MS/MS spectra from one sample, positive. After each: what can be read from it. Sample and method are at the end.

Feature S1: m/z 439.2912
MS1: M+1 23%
68.0887 22
70.0658 999 C4H8N+
86.0970 376 C5H12N+
98.0605 121 C5H8NO+
100.0762 516 C5H10NO+
101.0796 144
102.0921 36
116.0709 168 C5H10NO2+
126.0554 77 C6H8NO2+
183.1493 764 C10H19N2O+
184.1525 37
211.1442 759 C11H19N2O2+
212.1476 47
229.1548 637 C11H21N2O3+
230.1594 29
324.2284 101 C17H30N3O3+ loss of C5H9NO2
326.2072 457 C16H28N3O4+ loss of C6H11NO
326.2277 30
340.3215 39
439.2924 58 C22H39N4O5+ precursor
What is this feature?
Ion C22H39N4O5+, likely [M+H]+ of C22H38N4O5; structure open. Class: Polypeptides. Confidence 0.97. Eluted at 4.0 min. Energy setting: 35.
Possible structures for C22H38N4O5 [M+H]+ (probability): CC(C)CC(N)C(=O)N1CCCC1C(=O)N1CCCC1C(=O)NC(CC(C)C)C(=O)O: 4% | CCC(C)C(NC(=O)C1CCCN1C(=O)C1CCCN1C(=O)C(N)CC(C)C)C(=O)O (in silico): 4% | CCC(C)C(N)C(=O)N1CCCC1C(=O)N1CCCC1C(=O)NC(C(=O)O)C(C)CC (in silico): 3% | CCC(C)C(N)C(=O)N1CCCC1C(=O)N1CCCC1C(=O)NC(CC(C)C)C(=O)O (in silico): 3% | not listed: 86%

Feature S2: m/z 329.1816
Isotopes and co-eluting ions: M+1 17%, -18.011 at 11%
70.0658 999 C4H8N+
72.0814 245 C4H10N+
86.0970 122 C5H12N+
116.0709 103 C5H10NO2+
119.0492 29
120.0810 239 C8H10N+
121.0844 28
127.0867 642 C6H11N2O+
132.0808 62 C9H10N+ loss of C5H15N3O5
133.0609 81 C4H9N2O3+ loss of C10H16N2O2
136.0621 51
136.0757 376 C8H10NO+ loss of C6H15N3O4
155.0815 598 C7H11N2O2+ loss of C7H14N2O3
166.0863 92 C9H12NO2+ loss of C5H13N3O3
169.1335 501 C9H17N2O+ loss of C5H8N2O4
173.0919 43 C7H13N2O3+ loss of C7H12N2O2
178.0867 28
183.1491 44 C10H19N2O+ loss of C4H6N2O4
185.1648 38
186.1238 98 C8H16N3O2+ loss of C6H9NO3
197.1285 198 C10H17N2O2+ loss of C4H8N2O3
215.1391 72 C10H19N2O3+ loss of C4H6N2O2
217.1183 93 C9H17N2O4+ loss of C5H8N2O
226.1546 55 C11H20N3O2+ loss of C3H5NO3
229.1548 110 C11H21N2O3+ loss of C3H4N2O2
232.1292 43 C9H18N3O4+ loss of C5H7NO
254.1498 72 C12H20N3O3+ loss of C2H5NO2
264.1231 97
265.1259 48
268.2632 78
272.1607 42 C12H22N3O4+ loss of C2H3NO
292.1177 100
293.1208 59
310.1283 84
311.1318 43
329.1828 59 C14H25N4O5+ precursor
Annotation?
Ion C14H25N4O5+, likely [M+H]+ of C14H24N4O5; structure open. Confidence 0.98. Eluted at 4.1 min. Energy setting: 35.

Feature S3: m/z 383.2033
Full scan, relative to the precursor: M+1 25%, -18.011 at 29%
70.0658 138 C4H8N+
72.0814 190 C4H10N+
86.0970 37
110.0716 541 C5H8N3+
120.0811 26
122.0715 45 C6H8N3+
127.0867 49 C6H11N2O+
143.1180 298 C7H15N2O+
150.0662 40
155.0815 57 C7H11N2O2+
156.0768 999 C6H10N3O2+
157.0801 25
166.0612 29
167.0928 173
171.1128 75 C8H15N2O2+
173.0922 32
178.0611 83 C8H8N3O2+
183.1493 23
195.0877 294 C8H11N4O2+ loss of C8H16N2O3
213.0981 926 C8H13N4O3+ loss of C8H14N2O2
214.1018 32
228.1344 23
229.1546 37
251.1513 21
270.1451 23
312.1667 61 C13H22N5O4+ loss of C3H5NO
337.1991 28
348.1665 48 C16H22N5O4+ loss of H2O + NH3
383.2044 183 C16H27N6O5+ precursor
Identity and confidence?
Ion C16H27N6O5+, likely [M+H]+ of C16H26N6O5; structure open. Class: Polypeptides. Confidence 1.00. Eluted at 4.2 min. Energy setting: 35.
Possible structures for C16H26N6O5 [M+H]+ (probability): CC(N)C(=O)NC(C(=O)NCC(=O)NC(Cc1cnc[nH]1)C(=O)O)C(C)C (in silico): 18% | not listed: 82%

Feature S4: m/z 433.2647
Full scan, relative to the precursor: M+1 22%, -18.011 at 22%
56.0762 26
70.0658 499 C4H8N+
72.0814 144 C4H10N+
74.0607 40 C3H8NO+
86.0969 766 C5H12N+
89.0601 33
101.0714 121 C4H9N2O+
116.0707 36
119.0856 46 C9H11+
120.0656 62 C4H10NO3+
120.0810 79 C8H10N+
127.0869 27
128.1071 65 C7H14NO+
133.0860 38
138.0525 59
143.1178 58 C7H15N2O+
173.1285 999 C8H17N2O2+
174.1318 55
183.1123 34
183.1495 28
185.1647 55 C10H21N2O+
187.1074 33
187.1443 52 C9H19N2O2+
201.1233 410 C9H17N2O3+
203.1026 42 C8H15N2O4+
215.1388 170 C10H19N2O3+
219.1334 28
229.1545 56 C11H21N2O3+
233.1494 277 C10H21N2O4+
234.1537 35
235.1047 25
239.1361 93 C7H19N4O5+ loss of C12H18O2
263.1388 413
296.1971 26
314.2075 41 C15H28N3O4+ loss of C4H9NO3
336.1893 157
Identity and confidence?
Ion C19H37N4O7+, likely [M+H]+ of C19H36N4O7; structure open. Confidence 0.95. Eluted at 4.1 min. Energy setting: 35.
Possible structures for C19H36N4O7 [M+H]+ (probability): CC(C)CC(NC(=O)C(NC(=O)C(N)C(C)O)C(C)C)C(=O)NC(C(=O)O)C(C)O (in silico): 8% | CCC(C)C(NC(=O)C(NC(=O)C(N)C(C)O)C(C)C)C(=O)NC(C(=O)O)C(C)O (in silico): 3% | not listed: 89%

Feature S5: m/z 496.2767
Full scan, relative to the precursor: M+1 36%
62.9663 21
70.0658 999 C4H8N+
72.0815 42 C4H10N+
86.0971 52 C5H12N+
115.0869 31
116.0711 28
136.0760 29
158.1540 60 C9H20NO+
169.0611 38
183.0767 95 C8H11N2O3+
183.1492 451 C10H19N2O+
211.1441 90 C11H19N2O2+
229.1546 37
238.1186 37
266.1135 369 C12H16N3O4+
267.1164 35
304.8791 55
351.2024 416
352.2049 33
379.1980 37
402.3052 25
430.8619 25
What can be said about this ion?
Ion C23H38N5O7+, likely [M+H]+ of C23H37N5O7; structure open. Class: Polypeptides. Confidence 0.93. Eluted at 4.0 min. Energy setting: 35.
Possible structures for C23H37N5O7 [M+H]+ (probability): CCC(C)C(NC(=O)C1CCCN1C(=O)CNC(=O)C1CCC(=O)N1)C(=O)NC(C(=O)O)C(C)C (in silico): 8% | CC(C)CC(NC(=O)C1CCCN1C(=O)CNC(=O)C1CCC(=O)N1)C(=O)NC(C(=O)O)C(C)C (in silico): 6% | not listed: 86%

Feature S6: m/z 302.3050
57.0707 21
58.0659 23
62.0608 52
70.0658 40
72.0814 124
81.0705 76 C6H9+
84.0814 50
85.0654 21
86.0970 293
88.0762 43
95.0861 22
102.0917 999
103.0951 23
106.0865 51
123.1170 307 C9H15+ loss of C9H25NO2
124.1204 26
128.1070 48
132.1019 26
143.1180 231
145.0496 29
157.1336 151
162.0765 39
171.1126 50
184.1695 29
185.1287 38
185.1649 21
189.1233 32
202.1073 111
284.2944 59
302.3052 941 C18H40NO2+ precursor
Annotation?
Composition C18H40NO2+; not identified further. Confidence 1.00. Eluted at 4.0 min. Energy setting: 35.

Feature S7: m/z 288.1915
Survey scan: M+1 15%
55.0550 21
72.0814 999 C4H10N+
86.0970 196 C5H12N+
143.1178 42 C7H15N2O+ loss of C6H11NO3
171.1128 21
171.1492 730 C9H19N2O+ loss of C4H7NO3
172.1527 24
185.1648 115 C10H21N2O+ loss of C3H5NO3
189.1234 185 C8H17N2O3+ loss of C5H9NO
199.1441 182 C10H19N2O2+ loss of C3H7NO2
213.1600 25
Best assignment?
Ion C13H26N3O4+, likely [M+H]+ of C13H25N3O4; structure open. Confidence 0.99. Eluted at 4.0 min. Energy setting: 35.
Possible structures for C13H25N3O4 [M+H]+ (probability): Val-Val-Ala, CC(NC(=O)C(NC(=O)C(N)C(C)C)C(C)C)C(=O)O: 27% | Val-Ala-Val, CC(NC(=O)C(N)C(C)C)C(=O)NC(C(=O)O)C(C)C: 7% | not listed: 66%

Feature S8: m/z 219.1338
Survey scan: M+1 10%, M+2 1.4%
55.0550 36
56.0503 34
60.0452 126 C2H6NO+ loss of C7H13NO3
70.0658 34
72.0815 752 C4H10N+ loss of C5H9NO4
73.0848 25
74.0607 412 C3H8NO+ loss of C6H11NO3
86.0970 999 C5H12N+ loss of C4H7NO4
87.1003 48
88.0762 39
90.0555 21
101.0713 21
106.0867 21
118.0864 104 C5H12NO2+ loss of C4H7NO2
120.0657 77 C4H10NO3+ loss of C5H9NO
128.1072 24
132.1021 131 C6H14NO2+ loss of C3H5NO2
155.0815 50 C7H11N2O2+ loss of C2H8O2
173.1286 230 C8H17N2O2+ loss of CH2O2
200.2008 27
201.1236 75 C9H17N2O3+ loss of H2O
202.1947 59
219.1339 140 C9H19N2O4+ precursor
Best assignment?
Composition C9H19N2O4+; not identified further. May be an in-source fragment. Confidence 1.00. Eluted at 4.1 min. Energy setting: 35.

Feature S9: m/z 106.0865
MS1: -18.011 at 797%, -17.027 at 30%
70.0658 729 C4H8N+ loss of 2 H2O
82.0443 32
88.0762 999 C4H10NO+ loss of H2O
100.8562 31
106.0866 810 C4H12NO2+ precursor
Best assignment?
Composition C4H12NO2+; not identified further. May be an in-source fragment. Confidence 0.95. Eluted at 4.1 min. Energy setting: 35.

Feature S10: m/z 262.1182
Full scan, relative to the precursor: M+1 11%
70.0658 430
72.0814 28
74.0242 37 C2H4NO2+ loss of C11H12N2O
86.0970 61
87.1003 31
91.0547 45
116.0708 174
120.0809 215
129.1022 32
130.0500 24
130.0652 176 C9H8N+ loss of C4H8N2O3
132.0808 250 C9H10N+ loss of C4H6N2O3
136.0757 25
142.0651 21 C10H8N+ loss of C3H8N2O3
144.0808 779 C10H10N+ loss of C3H6N2O3
145.0840 32
147.0763 33
148.0800 31
157.0762 37
159.0917 938 C10H11N2+ loss of C3H5NO3
160.0948 40
170.0600 392 C11H8NO+ loss of C2H8N2O2
175.0866 118
188.0707 33
200.2009 60
203.0815 422 C11H11N2O2+ loss of C2H5NO
204.0851 23
245.0919 999 C13H13N2O3+ loss of NH3
246.0954 59
Best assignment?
Level 3: C13H15N3O3 | [M+H]+ | Trp-gly or isomer | NC(Cc1c[nH]c2ccccc12)C(=O)NCC(=O)O. Eluted at 4.1 min. Energy setting: 35.

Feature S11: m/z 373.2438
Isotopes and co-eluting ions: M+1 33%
52.9612 26
70.0658 167 C4H8N+
72.0815 173 C4H10N+
84.0817 33
86.0970 999 C5H12N+
91.0577 59
117.0005 29
129.1022 36
130.0499 110 C5H8NO3+
131.1077 28
143.1179 272 C7H15N2O+
147.0765 148 C5H11N2O3+
147.0819 29
157.1337 111 C8H17N2O+
165.8162 30
169.2049 32
171.1129 122 C8H15N2O2+
171.1492 46 C9H19N2O+
181.0967 55 C9H13N2O2+ loss of C8H20N2O3
185.1278 34
197.1284 46 C10H17N2O2+ loss of C7H16N2O3
199.1806 101 C11H23N2O+ loss of C6H10N2O4
203.1393 145 C9H19N2O3+ loss of C8H14N2O2
204.9466 69
215.1388 32
216.1232 38
233.2328 34
258.1876 29
304.8748 72
312.3267 52
What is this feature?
Ion C17H33N4O5+, likely [M+H]+ of C17H32N4O5; structure open. Class: Polypeptides. Confidence 0.93. Eluted at 4.1 min. Energy setting: 35.
Possible structures for C17H32N4O5 [M+H]+ (probability): CCC(C)C(NC(=O)C(C)NC(=O)C(N)C(C)C)C(=O)NC(C)C(=O)O: 9% | CCC(C)C(NC(=O)C(NC(=O)C(C)N)C(C)C)C(=O)NC(C)C(=O)O: 6% | CCC(C)C(NC(=O)CN)C(=O)NC(CC(C)C)C(=O)NC(C)C(=O)O: 5% | not listed: 80%

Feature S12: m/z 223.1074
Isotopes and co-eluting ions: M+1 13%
110.0716 22
120.0810 999 C8H10N+ phenylalanine immonium
121.0843 50
166.0863 428 C9H12NO2+ (*NC(Cc1ccccc1)C(=O)O)
167.0897 26
177.1022 120 C10H13N2O+ loss of CH2O2
178.1339 29
223.1078 42 C11H15N2O3+ precursor
What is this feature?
Putatively Glycyl-L-phenylalanine (C11H14N2O3, [M+H]+): NCC(=O)NC(Cc1ccccc1)C(=O)O A positional isomer or stereoisomer could give the same spectrum. Compound class: Organic acids and derivatives / Carboxylic acids and derivatives. Eluted at 4.1 min. Energy setting: 35.

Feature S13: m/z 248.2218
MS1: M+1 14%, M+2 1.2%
57.0706 52 C4H9+ loss of C9H21NO3
69.0706 22
70.0658 29
72.0814 27
88.0762 113 C4H10NO+ loss of C9H20O2
106.0866 999 C4H12NO2+ loss of C9H18O
248.2220 87 C13H30NO3+ precursor
Best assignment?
Composition C13H30NO3+; not identified further. Confidence 0.99. Eluted at 4.0 min. Energy setting: 35.

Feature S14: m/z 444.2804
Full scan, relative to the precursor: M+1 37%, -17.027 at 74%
58.0659 68 C3H8N+
70.0658 205 C4H8N+
72.0814 999 C4H10N+
73.0475 53
86.0968 279 C5H12N+
91.0578 75
101.0715 79 C4H9N2O+
102.0917 152 C5H12NO+
103.0948 75
118.0864 320 C5H12NO2+
129.0659 137 C5H9N2O2+
129.1022 100 C6H13N2O+
140.1436 142 C9H18N+
141.1465 106
143.1177 92 C7H15N2O+
147.0757 58
157.0972 67 C7H13N2O2+
167.0552 59 C5H11O6+
169.0970 68 C8H13N2O2+
171.1127 76 C8H15N2O2+
171.1492 920 C9H19N2O+
175.1078 345 C7H15N2O3+
183.1494 63 C10H19N2O+
186.1237 178 C8H16N3O2+
199.1441 468 C10H19N2O2+
208.9719 61
214.1177 67
228.1340 70 C10H18N3O3+
230.1132 69 C9H16N3O4+
244.1279 78
246.1450 252 C10H20N3O4+ loss of C10H18N2O2
269.7435 57
270.1806 88
330.2419 54
339.8365 58
359.0283 132
What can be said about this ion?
Ion C20H38N5O6+, likely [M+H]+ of C20H37N5O6; structure open. Confidence 0.94. Eluted at 4.1 min. Energy setting: 35.
Possible structures for C20H37N5O6 [M+H]+ (probability): CC(NC(=O)C(NC(=O)C(N)C(C)C)C(C)C)C(=O)NCC(=O)NC(C(=O)O)C(C)C (in silico): 21% | not listed: 79%

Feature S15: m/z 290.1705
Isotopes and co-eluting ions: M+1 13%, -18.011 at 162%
60.0452 32
70.0658 26
72.0814 555 C4H10N+
73.0848 32
74.0606 121 C3H8NO+
86.0969 493 C5H12N+
87.1004 31
100.0760 29
102.0555 29
102.0918 47 C5H12NO+ loss of C7H12N2O4
113.0711 27
118.0864 22
120.0657 137 C4H10NO3+ loss of C8H14N2O2
128.1070 29
130.0500 22
131.0815 125 C5H11N2O2+ loss of C7H13NO3
132.1020 67 C6H14NO2+ loss of C6H10N2O3
143.1179 999 C7H15N2O+ loss of C5H9NO4
144.1213 68
145.0970 53 C6H13N2O2+ loss of C6H11NO3
157.1335 111 C8H17N2O+ loss of C4H7NO4
159.0764 118 C6H11N2O3+ loss of C6H13NO2
171.1127 211 C8H15N2O2+ loss of C4H9NO3
173.0922 67 C7H13N2O3+ loss of C5H11NO2
173.1284 183 C8H17N2O2+ loss of C4H7NO3
177.0869 65 C6H13N2O4+ loss of C6H11NO
185.1284 26
187.1439 75 C9H19N2O2+ loss of C3H5NO3
189.1232 20
191.1027 54 C7H15N2O4+ loss of C5H9NO
201.1230 85 C9H17N2O3+ loss of C3H7NO2
215.1394 31
219.1336 49 C9H19N2O4+ loss of C3H5NO
228.2323 26
272.1603 78 C12H22N3O4+ loss of H2O
Identity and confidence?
Ion C12H24N3O5+, likely [M+H]+ of C12H23N3O5; structure open. Confidence 0.97. Eluted at 4.1 min. Energy setting: 35.
Possible structures for C12H23N3O5 [M+H]+ (probability): Gly-Thr-Ile, CCC(C)C(NC(=O)C(NC(=O)CN)C(C)O)C(=O)O: 8% | Ser-Ala-Ile, CCC(C)C(NC(=O)C(C)NC(=O)C(N)CO)C(=O)O: 4% | Gly-Ile-Thr, CCC(C)C(NC(=O)CN)C(=O)NC(C(=O)O)C(C)O: 4% | not listed: 84%

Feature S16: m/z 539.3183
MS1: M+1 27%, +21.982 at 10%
70.0658 663 C4H8N+
72.0814 40
86.0970 175 C5H12N+
110.0715 31
116.0708 33
120.0809 27
127.0867 932 C6H11N2O+
128.0898 23
155.0814 999 C7H11N2O2+
156.0849 34
169.1335 34
183.1492 131 C10H19N2O+
187.1076 21
211.1441 21
212.1029 87 C9H14N3O3+
215.1389 743 C10H19N2O3+
216.1426 31
222.1601 48 C12H20N3O+
225.0981 31
226.1542 24
229.1181 28
235.1190 22
240.1705 66 C12H22N3O2+
250.1549 147 C13H20N3O2+
254.1497 48 C12H20N3O3+
255.1334 21
268.1653 86
272.1602 410
273.1638 34
286.1394 22
297.1919 60
325.1869 119 C15H25N4O4+
383.1913 40
482.2971 22
539.3193 92 C25H43N6O7+ precursor
Annotation?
Ion C25H43N6O7+, likely [M+H]+ of C25H42N6O7; structure open. Class: Polypeptides. Confidence 0.97. Eluted at 4.1 min. Energy setting: 35.
Possible structures for C25H42N6O7 [M+H]+ (probability): CCC(C)C(NC(=O)C1CCCN1C(=O)CN)C(=O)NCC(=O)N1CCCC1C(=O)NC(C(=O)O)C(C)C: 25% | CC(C)CC(NC(=O)C1CCCN1C(=O)CN)C(=O)NCC(=O)N1CCCC1C(=O)NC(C(=O)O)C(C)C (in silico): 6% | not listed: 69%

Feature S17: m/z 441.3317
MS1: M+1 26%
58.0659 232 C3H8N+
70.0658 25 C4H8N+
81.0705 35 C6H9+
84.0814 58 C5H10N+
85.0654 30 C5H9O+
102.0918 595 C5H12NO+
103.0950 15
123.1171 86 C9H15+
128.1071 31 C7H14NO+
140.1434 612 C9H18N+
141.1471 24
184.1696 181 C11H22NO+
202.1075 50 C9H16NO4+
258.1701 29 C13H24NO4+ loss of C11H21NO
283.2629 18
301.2121 61 C15H29N2O4+ loss of C9H16O
302.1968 28 C15H28NO5+ loss of C9H17N
304.8817 23
340.3208 24
341.2435 225 C18H33N2O4+ loss of C6H12O
342.2468 22
441.3321 999 C24H45N2O5+ precursor
Best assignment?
Ion C24H45N2O5+, likely [M+H]+ of C24H44N2O5; structure open. Confidence 0.97. Eluted at 4.0 min. Energy setting: 35.
Possible structures for C24H44N2O5 [M+H]+ (probability): CC1(C)CC(OC(=O)CCC(=O)OC2CC(C)(C)N(CCO)C(C)(C)C2)CC(C)(C)N1 (in silico): 12% | not listed: 88%

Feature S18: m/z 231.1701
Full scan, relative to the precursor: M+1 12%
55.0550 49 C4H7+ loss of C7H16N2O3
69.0706 28
72.0814 999 C4H10N+ loss of C7H13NO3
86.0970 743 C5H12N+ loss of C6H11NO3
87.1002 22
132.1020 76 C6H14NO2+ loss of C5H9NO
185.1649 36 C10H21N2O+ loss of CH2O2
231.1703 82 C11H23N2O3+ precursor
Which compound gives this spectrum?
Putatively ValylIsoleucine (C11H22N2O3, [M+H]+): CCC(C)C(NC(=O)C(N)C(C)C)C(=O)O Isomers are not excluded. Class: Organic acids and derivatives / Carboxylic acids and derivatives. Eluted at 4.0 min. Energy setting: 35.

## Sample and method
Organism: Bacteroides thetaiotaomicron
Instrument: Thermo Q-Exactive HF
Strain: ATCC 29148
Method: HILIC-HRMS
Treatment: 13C-labelled inulin tracer
Time: 24 h
Material: microbial cells
Study: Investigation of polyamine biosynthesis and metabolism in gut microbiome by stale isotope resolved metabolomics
